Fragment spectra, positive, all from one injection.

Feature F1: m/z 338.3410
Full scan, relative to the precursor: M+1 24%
81.0703:103[C6H9+] 83.0859:142[C6H11+] 95.0858:112[C7H11+] 97.1015:156[C7H13+] 109.1013:97[C8H13+] 111.1168:97[C8H15+] 114.0914:70[C6H12NO+] 121.1012:65[C9H13+] 123.1165:58[C9H15+] 135.1166:106[C10H15+] 149.1323:83[C11H17+] 303.3041:193[C22H39+ (loss of H2O + NH3)] 321.3147:252[C22H41O+ (loss of NH3)] 338.3410:999[C22H44NO+ precursor]
Assignment: C22H44NO+; most likely C22H43NO as [M+H]+. No structure assigned. Likely class: Fatty Acyls. Eluted at 15.9 min. CE 25.

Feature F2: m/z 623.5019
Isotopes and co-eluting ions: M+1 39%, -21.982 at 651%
79.0546:164[C6H7+] 81.0703:428[C6H9+] 91.0545:255[C7H7+] 93.0702:248[C7H9+] 95.0858:441[C7H11+] 105.0700:185[C8H9+] 107.0857:169[C8H11+] 109.1013:202[C8H13+] 119.0855:235[C9H11+] 121.1011:192[C9H13+] 133.1010:222[C10H13+] 203.1790:177[C15H23+] 337.2730:662[C21H37O3+] 623.5017:999[C41H67O4+ precursor]
Assignment: Composition C41H67O4+; not identified further. Likely class: Glycerolipids. Eluted at 16.0 min. CE 25.

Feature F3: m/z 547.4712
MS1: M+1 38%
81.0703:203[C6H9+] 83.0859:153[C6H11+] 95.0858:190[C7H11+] 97.1014:142[C7H13+] 109.1013:100[C8H13+] 111.1169:71[C8H15+] 121.1011:184[C9H13+] 123.1168:96[C9H15+] 135.1166:162[C10H15+] 137.1323:69[C10H17+] 149.1322:68[C11H17+] 219.2103:71[C16H27+] 237.2208:198[C16H29O+] 547.4709:999[C35H63O4+ precursor]
Assignment: Composition C35H63O4+; not identified further. Likely class: Glycerolipids. Eluted at 15.9 min. CE 25.

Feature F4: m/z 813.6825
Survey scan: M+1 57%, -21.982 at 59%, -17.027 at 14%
86.0968:32 184.0729:999[C5H15NO4P+]
Assignment: [M+H]+ of SM 42:2;O2, C47H93N2O6P (rule-based lipid annotation). Eluted at 15.9 min. CE 25.

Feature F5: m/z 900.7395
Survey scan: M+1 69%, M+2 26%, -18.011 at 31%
86.0969:37 184.0729:999[C5H15NO4P+] 900.7436:80[C52H103NO8P+ precursor]
Assignment: C52H103NO8P+; most likely C52H102NO8P as [M+H]+. No structure assigned. Likely class: Glycerophospholipids. Eluted at 16.0 min. CE 25.

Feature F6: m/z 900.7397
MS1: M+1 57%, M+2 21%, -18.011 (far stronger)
86.0968:33 184.0729:999[C5H15NO4P+] 900.7411:82[C52H103NO8P+ precursor]
Assignment: C52H103NO8P+; most likely C52H102NO8P as [M+H]+. No structure assigned. Likely class: Glycerophospholipids. Eluted at 15.9 min. CE 25.

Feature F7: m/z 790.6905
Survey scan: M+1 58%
81.0702:72[C6H9+] 95.0857:120[C7H11+] 109.1013:74[C8H13+] 121.1011:76[C9H13+] 184.0730:999 185.0765:111 491.4086:261[C31H55O4+] 493.4243:282[C31H57O4+] 519.4400:551[C33H59O4+] 547.4714:309[C35H63O4+] 573.4868:139[C37H65O4+] 575.5043:105[C37H67O4+] 601.5179:93[C39H69O4+] 605.5493:137[C39H73O4+]
Assignment: [M+NH4]+ of TG 46:3, C49H88O6 (rule-based lipid annotation). Only the total of carbons and double bonds is known. Eluted at 15.9 min. CE 25.

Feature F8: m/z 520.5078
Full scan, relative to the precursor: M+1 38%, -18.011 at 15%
81.0703:67[C6H9+] 83.0859:70[C6H11+] 95.0857:81[C7H11+] 97.1015:60[C7H13+] 109.1014:47[C8H13+] 121.1011:68[C9H13+] 135.1166:60[C10H15+] 252.2684:92[C17H34N+] 256.2629:44[C16H34NO+] 264.2680:999[C18H34N+] 280.2632:244[C18H34NO+] 282.2789:140[C18H36NO+] 502.4973:730[C34H64NO+ (loss of H2O)] 520.5115:605[C34H66NO2+ precursor]
Assignment: Fragments are those of a ceramide. Mass fits Cer 18:1;O2/16:0, C34H67NO3, as [M+H-H2O]+. Double-bond positions are not determined. Eluted at 16.0 min. CE 25.

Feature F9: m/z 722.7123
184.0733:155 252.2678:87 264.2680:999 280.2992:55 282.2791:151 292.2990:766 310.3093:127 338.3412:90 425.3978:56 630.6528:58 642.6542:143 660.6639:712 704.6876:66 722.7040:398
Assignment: No confident match or formula. Eluted at 15.9 min. CE 25.

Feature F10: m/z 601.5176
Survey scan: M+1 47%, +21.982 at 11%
81.0703:210[C6H9+] 83.0859:107[C6H11+] 93.0702:63[C7H9+] 95.0858:226[C7H11+] 97.1014:84[C7H13+] 107.0857:45[C8H11+] 109.1013:133[C8H13+] 121.1012:86[C9H13+] 123.1168:81[C9H15+] 135.1166:78[C10H15+] 149.1323:48[C11H17+] 263.2365:65[C18H31O+] 265.2523:79[C18H33O+] 601.5176:999[C39H69O4+ precursor]
Assignment: Composition C39H69O4+; not identified further. Likely class: Glycerolipids. Eluted at 16.0 min. CE 25.

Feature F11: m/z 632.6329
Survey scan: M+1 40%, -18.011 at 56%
252.2681:118[C17H34N+] 253.2718:23 264.2680:999[C18H34N+] 281.3026:31 282.2782:151 368.3874:31 392.3858:27 614.6222:133[C42H80NO+ (loss of H2O)] 632.6382:254[C42H82NO2+ precursor]
Assignment: ceramide; Cer 18:1;O2/24:0; C42H83NO3; [M+H-H2O]+. Double-bond positions are not determined. Eluted at 15.9 min. CE 25.

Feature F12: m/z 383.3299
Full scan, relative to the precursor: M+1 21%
81.0702:49[C6H9+] 83.0857:12[C6H11+] 85.1012:9[C6H13+] 95.0858:25[C7H11+] 97.1008:10[C7H13+] 109.1013:19[C8H13+] 123.1166:12[C9H15+] 127.1115:9[C8H15O+] 135.1161:9[C10H15+] 157.1006:10[C12H13+] 247.2414:21[C18H31+] 327.0768:17 365.3184:16 383.3297:999[C27H43O+ precursor]
Assignment: Composition C27H43O+; not identified further. Likely class: Steroids and steroid derivatives. Eluted at 16.0 min. CE 25.
Possible structures (probability): 3,5-cholestadien-7-one, CC(C)CCCC(C)C1CCC2C3C(=O)C=C4C=CCCC4(C)C3CCC12C as [M+H]+: 0.15; Cholest-4,6-Dien-3-One, CC(C)CCCC(C)C1CCC2C3C=CC4=CC(=O)CCC4(C)C3CCC12C as [M+H]+: 0.15; CC(C)CCCC(C)C1CCC2C3C(C=O)=C4C=CCCC4(C)C3CCC12C as [M+H]+: 0.04; 7-Oxocholesterol, CC(C)CCCC(C)C1CCC2C3C(=O)C=C4CC(O)CCC4(C)C3CCC12C as [M+H-H2O]+: 0.04; not listed: 0.62

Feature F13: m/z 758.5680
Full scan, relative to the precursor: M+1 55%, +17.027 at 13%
86.0968:30 184.0729:999[C5H15NO4P+] 758.5662:50[C42H81NO8P+ precursor]
Assignment: [M+H]+ of PC 34:2, C42H80NO8P. Eluted at 16.0 min. CE 25.

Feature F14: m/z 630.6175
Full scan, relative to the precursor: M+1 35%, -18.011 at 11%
81.0698:34 95.0859:40[C7H11+] 97.1008:29 109.1011:37 121.1005:34 252.2681:181[C17H34N+] 262.2523:218[C18H32N+] 264.2681:999[C18H34N+] 280.2625:47 280.2994:37 282.2781:154 390.3721:97 612.6065:610[C42H78NO+ (loss of H2O)] 630.6198:615[C42H80NO2+ precursor]
Assignment: Level 3: Cer 18:1;O2/24:1 | C42H81NO3 | [M+H-H2O]+. Eluted at 16.0 min. CE 25.

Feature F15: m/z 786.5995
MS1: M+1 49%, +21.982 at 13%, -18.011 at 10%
86.0968:31 184.0729:999[C5H15NO4P+] 786.5957:55[C44H85NO8P+ precursor]
Assignment: Composition C44H85NO8P+; not identified further. Likely class: Glycerophospholipids. Eluted at 15.9 min. CE 25.

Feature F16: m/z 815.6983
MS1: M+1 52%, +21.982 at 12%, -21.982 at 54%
86.0967:31 184.0729:999[C5H15NO4P+] 185.0764:23
Assignment: C47H96N2O6P+; most likely C47H95N2O6P as [M+H]+. No structure assigned. Likely class: Sphingolipids. Eluted at 15.8 min. CE 25.

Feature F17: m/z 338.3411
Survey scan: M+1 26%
81.0703:83[C6H9+] 83.0860:137[C6H11+] 95.0858:97[C7H11+] 97.1015:160[C7H13+] 109.1012:87[C8H13+] 111.1170:100[C8H15+] 114.0912:58[C6H12NO+] 121.1012:74[C9H13+] 123.1167:53[C9H15+] 135.1166:87[C10H15+] 149.1324:66[C11H17+] 303.3040:174[C22H39+ (loss of H2O + NH3)] 321.3145:206[C22H41O+ (loss of NH3)] 338.3410:999[C22H44NO+ precursor]
Assignment: C22H44NO+; most likely C22H43NO as [M+H]+. No structure assigned. Likely class: Fatty Acyls. Eluted at 15.8 min. CE 25.

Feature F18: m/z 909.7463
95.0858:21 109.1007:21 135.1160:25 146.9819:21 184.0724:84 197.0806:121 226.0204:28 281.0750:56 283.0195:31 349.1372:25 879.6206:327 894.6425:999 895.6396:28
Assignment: No annotation. Eluted at 15.8 min. CE 25.

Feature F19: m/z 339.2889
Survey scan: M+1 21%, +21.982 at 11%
81.0703:107[C6H9+] 83.0859:128[C6H11+] 95.0858:154[C7H11+] 97.1014:121[C7H13+] 109.1013:100[C8H13+] 111.1169:56[C8H15+] 121.1010:83[C9H13+] 123.1168:46[C9H15+] 135.1166:82[C10H15+] 149.1322:44[C11H17+] 265.2516:42 279.2309:42 322.3169:55 339.2889:999[C21H39O3+ precursor]
Assignment: Composition C21H39O3+; not identified further. Likely class: Glycerolipids. May be an in-source fragment. Eluted at 16.0 min. CE 25.

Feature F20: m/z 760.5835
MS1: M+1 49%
86.0968:28 184.0729:999[C5H15NO4P+] 760.5830:54[C42H83NO8P+ precursor]
Assignment: C42H83NO8P+; most likely C42H82NO8P as [M+H]+. No structure assigned. Likely class: Glycerophospholipids. Eluted at 15.9 min. CE 25.

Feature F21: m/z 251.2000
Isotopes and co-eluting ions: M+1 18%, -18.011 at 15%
81.0703:99[C6H9+] 93.0702:78[C7H9+] 95.0858:129[C7H11+] 107.0856:81[C8H11+] 109.1013:79[C8H13+] 119.0856:75[C9H11+] 121.1012:120[C9H13+] 133.1009:87[C10H13+] 135.0801:110[C9H11O+] 135.1166:80[C10H15+] 149.0962:65[C10H13O+] 215.1791:225[C16H23+ (loss of 2 H2O)] 233.1896:240[C16H25O+ (loss of H2O)] 251.2007:999[C16H27O2+ precursor]
Assignment: Composition C16H27O2+; not identified further. Eluted at 15.9 min. CE 25.

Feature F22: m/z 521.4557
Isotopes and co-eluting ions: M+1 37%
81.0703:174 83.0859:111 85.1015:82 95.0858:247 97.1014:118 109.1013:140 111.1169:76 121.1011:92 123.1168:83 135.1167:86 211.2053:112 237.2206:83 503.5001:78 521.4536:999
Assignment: Unknown. Eluted at 16.0 min. CE 25.

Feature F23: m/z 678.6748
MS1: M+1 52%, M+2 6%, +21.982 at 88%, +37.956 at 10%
184.0731:35 252.2683:31 264.2681:327[C18H34N+] 280.2993:92[C19H38N+] 282.2783:48 292.2991:999 310.3097:144[C20H40NO+] 630.6504:22 642.6534:55[C44H84NO+ (loss of 2 H2O)] 660.6638:174[C44H86NO2+ (loss of H2O)] 678.6804:29[C44H88NO3+ precursor]
Assignment: Cer 44:1;O2, C44H87NO3, [M+H]+; ceramide by its class-specific fragments. Only the total of carbons and double bonds is known. Eluted at 15.9 min. CE 25.

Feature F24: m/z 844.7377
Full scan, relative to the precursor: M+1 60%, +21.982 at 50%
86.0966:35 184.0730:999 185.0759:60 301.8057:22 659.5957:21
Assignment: No confident match or formula. Eluted at 16.0 min. CE 25.

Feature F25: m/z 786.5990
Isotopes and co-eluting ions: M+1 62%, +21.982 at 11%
86.0967:29 184.0728:999[C5H15NO4P+] 786.5985:59[C44H85NO8P+ precursor]
Assignment: Composition C44H85NO8P+; not identified further. Likely class: Glycerophospholipids. Eluted at 16.0 min. CE 25.

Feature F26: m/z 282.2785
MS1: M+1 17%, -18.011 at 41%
81.0702:15[C6H9+] 83.0858:19[C6H11+] 89.0600:10 95.0859:22[C7H11+] 97.1013:25[C7H13+] 109.1016:17[C8H13+] 111.1166:19[C8H15+] 114.0914:14[C6H12NO+] 135.1165:16[C10H15+] 149.1326:17[C11H17+] 163.1481:11 247.2416:40[C18H31+ (loss of H2O + NH3)] 265.2520:42[C18H33O+ (loss of NH3)] 282.2784:999[C18H36NO+ precursor]
Assignment: Level 3: C18H35NO | [M+H]+ | FA 18:1 amide or isomer. Double-bond position and branching are not determined. Compound class: fatty acid amide. Eluted at 15.8 min. CE 25.

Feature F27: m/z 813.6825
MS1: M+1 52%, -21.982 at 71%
86.0968:32 184.0729:999[C5H15NO4P+]
Assignment: C47H94N2O6P+; most likely C47H93N2O6P as [M+H]+. No structure assigned. Likely class: Sphingolipids. Eluted at 16.0 min. CE 25.

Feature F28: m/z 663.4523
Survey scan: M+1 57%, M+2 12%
383.1398:20[C22H24O4P+] 439.2027:190[C26H32O4P+] 495.2650:999[C30H40O4P+] 551.3274:733[C34H48O4P+] 607.3900:426[C38H56O4P+ (loss of C4H8)] 663.4533:110[C42H64O4P+ precursor]
Assignment: [M+H]+, C42H63O4P, CC(C)(C)c1ccc(OP(=O)(Oc2ccc(C(C)(C)C)cc2C(C)(C)C)Oc2ccc(C(C)(C)C)cc2C(C)(C)C)c(C(C)(C)C)c1, Tris(2,4-di-tert-butylphenyl)phosphate [level 2]. Class: Organic acids and derivatives / Organic phosphoric acids and derivatives. Eluted at 16.0 min. CE 25.

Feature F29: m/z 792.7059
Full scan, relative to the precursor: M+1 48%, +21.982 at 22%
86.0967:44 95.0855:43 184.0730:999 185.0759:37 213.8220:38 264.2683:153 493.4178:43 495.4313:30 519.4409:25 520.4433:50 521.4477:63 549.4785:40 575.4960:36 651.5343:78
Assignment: Not annotated. Eluted at 15.9 min. CE 25.

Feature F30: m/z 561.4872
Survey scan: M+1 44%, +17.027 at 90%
81.0703:175[C6H9+] 83.0859:140[C6H11+] 93.0703:60[C7H9+] 95.0858:191[C7H11+] 97.1014:135[C7H13+] 109.1012:117[C8H13+] 111.1170:71[C8H15+] 121.1013:138[C9H13+] 123.1167:70[C9H15+] 135.1167:133[C10H15+] 149.1322:60[C11H17+] 237.2207:93[C16H29O+] 251.2362:81[C17H31O+] 561.4864:999[C36H65O4+ precursor]
Assignment: Composition C36H65O4+; not identified further. Likely class: Glycerolipids. Eluted at 16.0 min. CE 25.

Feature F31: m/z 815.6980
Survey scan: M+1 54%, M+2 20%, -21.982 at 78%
86.0968:32 184.0729:999[C5H15NO4P+] 185.0765:25
Assignment: C47H96N2O6P+; most likely C47H95N2O6P as [M+H]+. No structure assigned. Likely class: Sphingolipids. Eluted at 15.9 min. CE 25.

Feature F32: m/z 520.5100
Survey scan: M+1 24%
81.0703:68[C6H9+] 83.0859:88[C6H11+] 95.0857:100[C7H11+] 97.1014:73[C7H13+] 109.1013:74[C8H13+] 121.1012:90[C9H13+] 135.1167:66[C10H15+] 252.2685:98[C17H34N+] 256.2625:54 264.2680:999[C18H34N+] 280.2629:263[C18H34NO+] 282.2787:156[C18H36NO+] 502.4974:807[C34H64NO+ (loss of H2O)] 520.5117:770[C34H66NO2+ precursor]
Assignment: Fragments are those of a ceramide. Mass fits Cer 18:1;O2/16:0, C34H67NO3, as [M+H-H2O]+. Eluted at 15.9 min. CE 25.

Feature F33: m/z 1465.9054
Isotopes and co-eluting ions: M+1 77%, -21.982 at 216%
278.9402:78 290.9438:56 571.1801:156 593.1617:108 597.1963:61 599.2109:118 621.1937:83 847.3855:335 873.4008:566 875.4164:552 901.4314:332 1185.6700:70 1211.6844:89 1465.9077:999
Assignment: Not annotated. Eluted at 16.0 min. CE 25.

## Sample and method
Sample origin: Homo sapiens
MS platform: ABI Sciex 6600 TripleTOF
Strain: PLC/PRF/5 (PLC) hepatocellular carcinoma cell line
Genotype: wild type
Material: Cultured cells
This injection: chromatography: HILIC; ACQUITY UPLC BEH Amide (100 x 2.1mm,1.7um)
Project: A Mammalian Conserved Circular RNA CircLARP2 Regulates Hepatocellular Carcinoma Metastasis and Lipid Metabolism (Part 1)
